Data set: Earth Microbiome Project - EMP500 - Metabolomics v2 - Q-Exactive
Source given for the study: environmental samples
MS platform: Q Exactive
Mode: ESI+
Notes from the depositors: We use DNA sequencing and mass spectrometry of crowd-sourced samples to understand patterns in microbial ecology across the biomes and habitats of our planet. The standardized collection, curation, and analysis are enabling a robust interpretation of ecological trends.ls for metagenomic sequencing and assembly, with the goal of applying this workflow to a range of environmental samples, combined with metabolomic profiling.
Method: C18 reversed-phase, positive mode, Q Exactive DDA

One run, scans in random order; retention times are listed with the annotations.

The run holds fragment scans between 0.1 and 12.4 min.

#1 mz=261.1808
**abundant (>30%)** 144.1020 [C7H14NO2+ loss of C5H11NO2]	86.0966 [C5H12N+ loss of C7H13NO4]
**less abundant (10-30%)** 118.0863 [C5H12NO2+ loss of C7H13NO2]
**low abundance (<10%)** 148.0605 [C5H10NO4+ loss of C7H15N]	130.0498	112.8959
Assignment: The ion is C12H25N2O4+. Eluted at 0.4 min.

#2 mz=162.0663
**abundant (>30%)** 162.0662 [C8H8N3O+ (precursor)]
**less abundant (10-30%)** 145.0396 [C8H5N2O+ loss of NH3]
**low abundance (<10%)** 134.0964	134.0602	113.0346	103.0389	102.0914	85.0284	84.0446	60.0812
Assignment: Ion C8H8N3O+, likely [M+H]+ of C8H7N3O; structure open. Eluted at 0.6 min.
Possible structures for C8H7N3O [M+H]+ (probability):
  2-Amino-3H-quinazolin-4-one, Nc1nc2ccccc2c(=O)[nH]1: 0.36
  other: 0.64

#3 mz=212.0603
**abundant (>30%)** 212.0599 [C7H10N5OS+ (precursor)]	194.0495 [C7H8N5S+ loss of H2O]	165.0230 [C6H5N4S+ loss of CH5NO]	135.0665 [C6H7N4+ loss of CH3NOS]
**less abundant (10-30%)** 197.0365 [C6H7N5OS+•]	164.0567 [C6H6N5O+ loss of CH4S]
**low abundance (<10%)** 166.0864	165.0644	150.0914	110.0237
Assignment: Ion C7H10N5OS+, likely [M+H]+ of C7H9N5OS; structure open. Likely class: Imidazopyrimidines. Eluted at 0.6 min.
Possible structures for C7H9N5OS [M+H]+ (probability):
  Cn1cnc2c([S+](C)[O-])nc(N)nc21 (in silico): 0.12
  other: 0.88

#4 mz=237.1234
**abundant (>30%)** 166.0864 [C9H12NO2+ loss of C3H5NO]	120.0808 [C8H10N+ loss of C4H7NO3]
**less abundant (10-30%)** 237.1232 [C12H17N2O3+ (precursor)]
**low abundance (<10%)** 191.1179 [C11H15N2O+ loss of CH2O2]	149.0600	131.0491
Assignment: Ion C12H17N2O3+, likely [M+H]+ of C12H16N2O3; structure open. Likely class: Carboxylic acids and derivatives. Eluted at 1.0 min.
Possible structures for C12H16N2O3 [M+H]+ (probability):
  Ala-phe, CC(N)C(=O)NC(Cc1ccccc1)C(=O)O: 0.31
  other: 0.69

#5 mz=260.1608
**abundant (>30%)** 242.1501 [C11H20N3O3+ loss of H2O]	147.1127	143.1179 [C7H15N2O+ loss of C4H7NO3]	86.0965 [C5H12N+ loss of C6H10N2O4]	84.0809 [C5H10N+ loss of C6H12N2O4]
**less abundant (10-30%)** 197.1284 [C10H17N2O2+ loss of CH5NO2]	132.1019 [C6H14NO2+ loss of C5H8N2O2]	129.1022 [C6H13N2O+ loss of C5H9NO3]	84.0445 [C4H6NO+ loss of C7H16N2O3]	83.0605 [C4H7N2+ loss of C7H15NO4]
Assignment: Ion C11H22N3O4+, likely [M+H]+ of C11H21N3O4; structure open. Likely class: Carboxylic acids and derivatives. Eluted at 0.6 min.
Possible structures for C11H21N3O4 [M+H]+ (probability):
  Gln-Ile, CCC(C)C(NC(=O)C(N)CCC(N)=O)C(=O)O: 0.13
  Gln-Leu, CC(C)CC(NC(=O)C(N)CCC(N)=O)C(=O)O: 0.04
  other: 0.83

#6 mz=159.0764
**abundant (>30%)** 159.0764 [C6H11N2O3+ (precursor)]	113.0709 [C5H9N2O+ loss of CH2O2]
**less abundant (10-30%)** 83.0605 [C4H7N2+ loss of C2H4O3]
**low abundance (<10%)** 117.0658 [C4H9N2O2+ loss of C2H2O]	100.0393 [C4H6NO2+ loss of C2H5NO]	99.0553 [C4H7N2O+ loss of C2H4O2]	96.0444 [C5H6NO+ loss of CH5NO2]	84.0445 [C4H6NO+ loss of C2H5NO2]	72.0447 [C3H6NO+ loss of C3H5NO2]	60.0448 [C2H6NO+ loss of C4H5NO2]
Assignment: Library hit: 5-hydroxyectoine; C6H10N2O3; [M+H]+; CC1=NC(C(=O)O)C(O)CN1. Class: Carboxylic acids and derivatives. Eluted at 0.3 min.

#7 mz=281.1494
**abundant (>30%)** 281.1505 [C14H21N2O4+ (precursor)]
**less abundant (10-30%)** 235.1447 [C13H19N2O2+ loss of CH2O2]	166.0865 [C9H12NO2+ loss of C5H9NO2]	120.0808 [C8H10N+ loss of C6H11NO4]
**low abundance (<10%)** 200.0709 [C12H10NO2+ loss of C2H11NO2]	175.0866 [C10H11N2O+ loss of C4H10O3]	162.0415 [C8H6N2O2+•]	136.0619	134.0598 [C8H8NO+ loss of C6H13NO3]	88.0397 [C3H6NO2+ loss of C11H15NO2]
Assignment: Ion C14H21N2O4+, likely [M+H]+ of C14H20N2O4; structure open. Likely class: Carboxylic acids and derivatives. Eluted at 0.9 min.

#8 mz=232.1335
**abundant (>30%)** 232.1335 [C14H18NO2+ (precursor)]	73.0844	72.0811 [C4H10N+ loss of C10H8O2]
**less abundant (10-30%)** 214.1229 [C14H16NO+ loss of H2O]	86.0966 [C5H12N+ loss of C9H6O2]
**low abundance (<10%)** 186.1277 [C13H16N+ loss of CH2O2]	160.0756 [C10H10NO+ loss of C4H8O]	110.0713	87.0999	55.0548 [C4H7+ loss of C10H11NO2]
Assignment: The ion is C14H18NO2+. Eluted at 1.0 min.

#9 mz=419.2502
**abundant (>30%)** 173.1284	72.0811 [C4H10N+]
**less abundant (10-30%)** 282.1819 [C14H24N3O3+ loss of C4H11NO4]	219.1340 [C9H19N2O4+]	201.1232 [C9H17N2O3+]	185.1645 [C10H21N2O+]	183.1128 [C9H15N2O2+]	86.0965 [C5H12N+]
**low abundance (<10%)** 128.1068 [C7H14NO+]	74.0604 [C3H8NO+]
Assignment: Ion C18H35N4O7+, likely [M+H]+ of C18H34N4O7; structure open. Eluted at 0.6 min.

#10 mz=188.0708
**abundant (>30%)** 188.0704 [C11H10NO2+ (precursor)]	170.0602 [C11H8NO+ loss of H2O]	74.0240 [C2H4NO2+ loss of C9H6]
**less abundant (10-30%)** 160.0758 [C10H10NO+ loss of CO]	146.0601 [C9H8NO+ loss of C2H2O]	142.1226	115.1118	99.0804
**low abundance (<10%)** 171.0558	97.1013
Assignment: The ion is C11H10NO2+. Eluted at 1.6 min.

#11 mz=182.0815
**abundant (>30%)** 182.0801 [C9H12NO3+ (precursor)]	165.0545 [C9H9O3+ loss of NH3]	154.0863 [C8H12NO2+ loss of CO]	136.0757 [C8H10NO+ loss of CH2O2]
**less abundant (10-30%)** 176.9810	164.1067	164.0697 [C9H10NO2+ loss of H2O]	137.0597 [C8H9O2+ loss of CH3NO]	123.0442 [C7H7O2+ loss of C2H5NO]	119.0490 [C8H7O+ loss of CH5NO2]
Assignment: Ion C9H12NO3+, likely [M+H]+ of C9H11NO3; structure open. Eluted at 1.2 min.
Possible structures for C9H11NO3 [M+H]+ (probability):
  Tyrosine, NC(Cc1ccc(O)cc1)C(=O)O: 0.48
  other: 0.52
